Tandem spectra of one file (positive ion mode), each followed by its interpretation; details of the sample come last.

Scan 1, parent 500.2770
91.0539=1
129.0605=1
131.0861=2 C10H11+
133.1002=1
173.1338=2 C13H17+
185.1417=1
201.1663=3
216.0635=1
285.2282=2
328.2675=2
359.2584=36 C23H35O3+
482.2713=10
483.1963=4
500.2765=100 C25H43NO7P+ precursor
Which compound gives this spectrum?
[M+H]+ of LPE 20:5, C25H42NO7P (rule-based lipid annotation). Observed at 1.0 min.

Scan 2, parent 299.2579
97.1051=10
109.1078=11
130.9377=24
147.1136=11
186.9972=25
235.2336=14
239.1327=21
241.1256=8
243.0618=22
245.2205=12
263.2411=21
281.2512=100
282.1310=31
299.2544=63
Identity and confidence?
No confident match or formula. Observed at 1.0 min.

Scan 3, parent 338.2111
91.0584=4
105.0704=8 C8H9+
119.0860=21 C9H11+
139.0733=3
157.0967=2
203.1058=5 C13H15O2+
233.1365=3
243.1405=4
303.1707=3
321.1850=100 C22H25O2+
Identity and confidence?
Ion formula C22H28NO2+; adduct and structure open. Observed at 1.0 min.

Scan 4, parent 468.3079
86.0979=2
88.1120=4 C5H14N+
89.0611=2
104.1071=6 C5H14NO+
119.0850=1
124.9943=1
135.0779=1
177.1152=4 C11H15NO+•
184.0724=28 C5H15NO4P+
239.1515=2
283.1742=8
450.2930=13
451.3691=5
468.3095=100 C22H47NO7P+ precursor
Identity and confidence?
LPC 14:0, C22H46NO7P, [M+H]+; lysophosphatidylcholine by its class-specific fragments. Branching and the place of the chain on the backbone are not determined. Observed at 1.1 min.

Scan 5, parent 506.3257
88.1120=8 C5H14N+
100.1141=2
102.1288=6 C6H16N+
104.1073=6 C5H14NO+
184.0734=18 C5H15NO4P+
187.1316=2
335.2031=3
418.2516=8 C24H37NO3P+
419.2498=34
471.2922=4
488.3148=10 C25H47NO6P+
488.3547=3
489.3322=8
506.3206=100 C25H49NO7P+ precursor
What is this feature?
Level 3: LPC 17:2 | C25H48NO7P | [M+H]+. Observed at 1.1 min.

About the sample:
Sample origin: Mus musculus
Enos background: +/+
Genotype: db/db
Material: plasma
Health: diabetic
Data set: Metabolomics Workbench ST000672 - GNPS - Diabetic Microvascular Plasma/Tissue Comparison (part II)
